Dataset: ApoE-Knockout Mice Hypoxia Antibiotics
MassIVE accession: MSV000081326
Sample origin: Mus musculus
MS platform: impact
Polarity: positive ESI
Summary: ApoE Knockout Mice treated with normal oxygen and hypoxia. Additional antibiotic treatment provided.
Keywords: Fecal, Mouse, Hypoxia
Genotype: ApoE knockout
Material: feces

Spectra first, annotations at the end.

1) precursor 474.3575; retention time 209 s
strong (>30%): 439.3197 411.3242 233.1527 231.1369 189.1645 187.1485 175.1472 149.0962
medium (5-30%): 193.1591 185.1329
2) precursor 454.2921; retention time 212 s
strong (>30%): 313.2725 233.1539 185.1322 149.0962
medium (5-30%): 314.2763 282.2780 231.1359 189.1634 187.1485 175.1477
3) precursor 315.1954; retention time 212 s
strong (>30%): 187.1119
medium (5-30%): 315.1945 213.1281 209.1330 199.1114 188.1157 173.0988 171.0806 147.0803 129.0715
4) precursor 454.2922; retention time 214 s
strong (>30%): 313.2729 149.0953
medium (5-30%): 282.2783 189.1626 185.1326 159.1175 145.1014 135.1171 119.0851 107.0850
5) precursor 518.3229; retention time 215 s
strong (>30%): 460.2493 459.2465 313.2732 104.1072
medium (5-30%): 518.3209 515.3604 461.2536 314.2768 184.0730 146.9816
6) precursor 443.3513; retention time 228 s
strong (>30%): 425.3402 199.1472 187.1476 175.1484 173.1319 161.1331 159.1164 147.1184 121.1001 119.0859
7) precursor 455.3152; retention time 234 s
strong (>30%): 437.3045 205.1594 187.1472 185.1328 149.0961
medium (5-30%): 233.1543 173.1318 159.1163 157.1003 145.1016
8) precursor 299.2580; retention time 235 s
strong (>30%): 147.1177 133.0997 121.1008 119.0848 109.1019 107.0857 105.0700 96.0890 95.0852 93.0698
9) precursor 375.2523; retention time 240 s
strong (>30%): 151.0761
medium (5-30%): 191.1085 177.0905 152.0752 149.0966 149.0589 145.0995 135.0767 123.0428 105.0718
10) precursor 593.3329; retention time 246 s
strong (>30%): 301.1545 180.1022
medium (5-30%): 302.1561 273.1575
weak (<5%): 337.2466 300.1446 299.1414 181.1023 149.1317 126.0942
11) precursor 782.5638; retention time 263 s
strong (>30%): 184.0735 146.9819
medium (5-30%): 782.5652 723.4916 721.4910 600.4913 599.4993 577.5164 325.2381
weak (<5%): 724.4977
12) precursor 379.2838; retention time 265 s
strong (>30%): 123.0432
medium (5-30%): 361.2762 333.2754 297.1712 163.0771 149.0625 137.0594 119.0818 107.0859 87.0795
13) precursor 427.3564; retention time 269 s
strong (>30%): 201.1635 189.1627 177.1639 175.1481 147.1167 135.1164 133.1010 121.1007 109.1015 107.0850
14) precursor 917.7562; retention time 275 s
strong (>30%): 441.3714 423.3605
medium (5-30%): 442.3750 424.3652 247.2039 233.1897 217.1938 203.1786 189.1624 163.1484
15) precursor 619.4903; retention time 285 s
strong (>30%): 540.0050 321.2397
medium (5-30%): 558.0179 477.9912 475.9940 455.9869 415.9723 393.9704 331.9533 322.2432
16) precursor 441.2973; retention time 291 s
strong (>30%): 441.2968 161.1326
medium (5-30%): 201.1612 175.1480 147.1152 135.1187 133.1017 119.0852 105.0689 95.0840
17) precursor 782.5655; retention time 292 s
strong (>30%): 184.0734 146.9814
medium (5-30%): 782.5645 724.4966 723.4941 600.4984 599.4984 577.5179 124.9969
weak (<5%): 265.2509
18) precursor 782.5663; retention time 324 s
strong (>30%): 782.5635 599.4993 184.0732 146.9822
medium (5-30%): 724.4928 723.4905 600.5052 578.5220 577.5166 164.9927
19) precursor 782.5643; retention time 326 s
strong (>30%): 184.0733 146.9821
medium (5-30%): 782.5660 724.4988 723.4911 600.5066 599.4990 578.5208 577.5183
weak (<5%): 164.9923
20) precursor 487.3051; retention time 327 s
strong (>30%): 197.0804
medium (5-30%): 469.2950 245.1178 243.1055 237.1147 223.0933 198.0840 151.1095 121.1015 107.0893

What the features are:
1 (474.3575): Ion formula C29H48NO4+; adduct and structure open.
Fragment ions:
149.0962: C10H13O+
175.1472: C13H19+
185.1329: C14H17+
187.1485: C14H19+
189.1645: C14H21+
193.1591: C13H21O+
231.1369: C15H19O2+
233.1527: C15H21O2+
411.3242: C28H43O2+ (loss of CH5NO2)
439.3197: C29H43O3+ (loss of H2O + NH3)
2 (454.2921): Lipid: LPE 16:0 (C21H44NO7P, [M+H]+). The spectrum gives chain length, not branching or attachment site.
Fragment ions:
149.0962: C10H13O+
175.1477: C13H19+
185.1322: C14H17+
187.1485: C14H19+
189.1634: C14H21+
233.1539: C15H21O2+
282.2780: C18H36NO+ (loss of C3H9O6P)
313.2725: C19H37O3+ (loss of C2H8NO4P)
3 (315.1954): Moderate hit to 1,4a-dimethyl-9-oxo-7-propan-2-yl-3,4,10,10a-tetrahydro-2H-phenanthrene-1-carboxylic acid, CC(C)c1ccc2c(c1)C(=O)CC1C(C)(C(=O)O)CCCC21C; C20H26O3 as [M+H]+. The formula is firmer than the structure. Belongs to Lipids and lipid-like molecules > Prenol lipids.
Fragment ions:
147.0803: C10H11O+ (loss of C10H16O2)
171.0806: C12H11O+ (loss of C8H16O2)
187.1119: C13H15O+ (loss of C7H12O2)
199.1114: C14H15O+ (loss of C6H12O2)
209.1330: C16H17+ (loss of C4H10O3)
213.1281: C15H17O+ (loss of C5H10O2)
315.1945: C20H27O3+ (precursor)
4 (454.2922): Fragments are those of a lysophosphatidylethanolamine. Mass fits LPE 16:0, C21H44NO7P, as [M+H]+.
Fragment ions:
107.0850: C8H11+
119.0851: C9H11+
135.1171: C10H15+
145.1014: C11H13+
149.0953: C10H13O+
159.1175: C12H15+
185.1326: C14H17+
189.1626: C14H21+
282.2783: C18H36NO+ (loss of C3H9O6P)
313.2729: C19H37O3+ (loss of C2H8NO4P)
5 (518.3229): [M+Na]+ of LPC 16:0, C24H50NO7P.
Fragment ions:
104.1072: C5H14NO+
146.9816: C2H5NaO4P+
313.2732: C19H37O3+
459.2465: C21H41NaO7P+ (loss of C3H9N)
518.3209: C24H50NNaO7P+ (precursor)
6 (443.3513): Ion C29H47O3+, likely [M+H]+ of C29H46O3; structure open.
Fragment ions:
119.0859: C9H11+
121.1001: C9H13+
159.1164: C12H15+
161.1331: C12H17+
173.1319: C13H17+
175.1484: C13H19+
187.1476: C14H19+
199.1472: C15H19+
425.3402: C29H45O2+ (loss of H2O)
7 (455.3152): Ion formula C29H43O4+; adduct and structure open.
Fragment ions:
145.1016: C11H13+
149.0961: C10H13O+
157.1003: C12H13+
159.1163: C12H15+
173.1318: C13H17+
185.1328: C14H17+
187.1472: C14H19+
205.1594: C14H21O+
233.1543: C15H21O2+
437.3045: C29H41O3+ (loss of H2O)
8 (299.2580): Ion formula C18H35O3+; adduct and structure open.
Fragment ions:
93.0698: C7H9+
95.0852: C7H11+
105.0700: C8H9+ (loss of C10H26O3)
107.0857: C8H11+ (loss of C10H24O3)
109.1019: C8H13+ (loss of C10H22O3)
119.0848: C9H11+ (loss of C9H24O3)
121.1008: C9H13+ (loss of C9H22O3)
9 (375.2523): Ion formula C23H35O4+; adduct and structure open.
Fragment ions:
149.0589: C9H9O2+
149.0966: C10H13O+
151.0761: C9H11O2+
177.0905: C11H13O2+ (loss of C12H22O2)
10 (593.3329): Ion formula C33H45N4O6+; adduct and structure open. Likely class: Tetrapyrroles and derivatives.
Fragment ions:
180.1022: C10H14NO2+
301.1545: C17H21N2O3+
11 (782.5638): Ion formula C42H82NNaO8P+; adduct and structure open. Likely class: Glycerophospholipids.
Fragment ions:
146.9819: C2H5NaO4P+
325.2381: C19H33O4+
723.4916: C39H73NaO8P+ (loss of C3H9N)
782.5652: C42H82NNaO8P+ (precursor)
12 (379.2838): Ion formula C23H39O4+; adduct and structure open.
Fragment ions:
87.0795: C5H11O+
107.0859: C8H11+
123.0432: C7H7O2+
137.0594: C8H9O2+
13 (427.3564): Ion formula C29H47O2+; adduct and structure open.
Fragment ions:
107.0850: C8H11+
109.1015: C8H13+
121.1007: C9H13+
133.1010: C10H13+
135.1164: C10H15+
147.1167: C11H15+
175.1481: C13H19+
177.1639: C13H21+
189.1627: C14H21+
201.1635: C15H21+
14 (917.7562): Ion formula C60H101O6+; adduct and structure open. Likely class: Prenol lipids.
Fragment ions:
163.1484: C12H19+
189.1624: C14H21+
203.1786: C15H23+
217.1938: C16H25+
233.1897: C16H25O+
247.2039: C17H27O+
423.3605: C30H47O+
441.3714: C30H49O2+
15 (619.4903): Ion formula C36H68NaO6+; adduct and structure open.
Fragment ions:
321.2397: C18H34NaO3+
16 (441.2973): Ion formula C26H42NaO4+; adduct and structure open. This ion alone may not settle the call.
Fragment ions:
105.0689: C8H9+
119.0852: C9H11+
133.1017: C10H13+
161.1326: C12H17+
175.1480: C13H19+
441.2968: C26H42NaO4+ (precursor)
17 (782.5655): Ion formula C42H82NNaO8P+; adduct and structure open. Likely class: Glycerophospholipids.
Fragment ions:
146.9814: C2H5NaO4P+
599.4984: C37H68NaO4+ (loss of C5H14NO4P)
600.4984: C36H67NNaO4+ (loss of C6H15O4P)
723.4941: C39H73NaO8P+ (loss of C3H9N)
782.5645: C42H82NNaO8P+ (precursor)
18 (782.5663): Ion formula C42H82NNaO8P+; adduct and structure open. Likely class: Glycerophospholipids.
Fragment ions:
146.9822: C2H5NaO4P+
164.9927: C2H7NaO5P+
723.4905: C39H73NaO8P+ (loss of C3H9N)
782.5635: C42H82NNaO8P+ (precursor)
19 (782.5643): Ion formula C42H82NNaO8P+; adduct and structure open. Likely class: Glycerophospholipids.
Fragment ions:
146.9821: C2H5NaO4P+
600.5066: C33H72NNaO4P+ (loss of C9H10O4)
723.4911: C39H73NaO8P+ (loss of C3H9N)
782.5660: C42H82NNaO8P+ (precursor)
20 (487.3051): Ion formula C29H43O6+; adduct and structure open.
Fragment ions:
121.1015: C9H13+
197.0804: C10H13O4+
245.1178: C15H17O3+
469.2950: C29H41O5+ (loss of H2O)
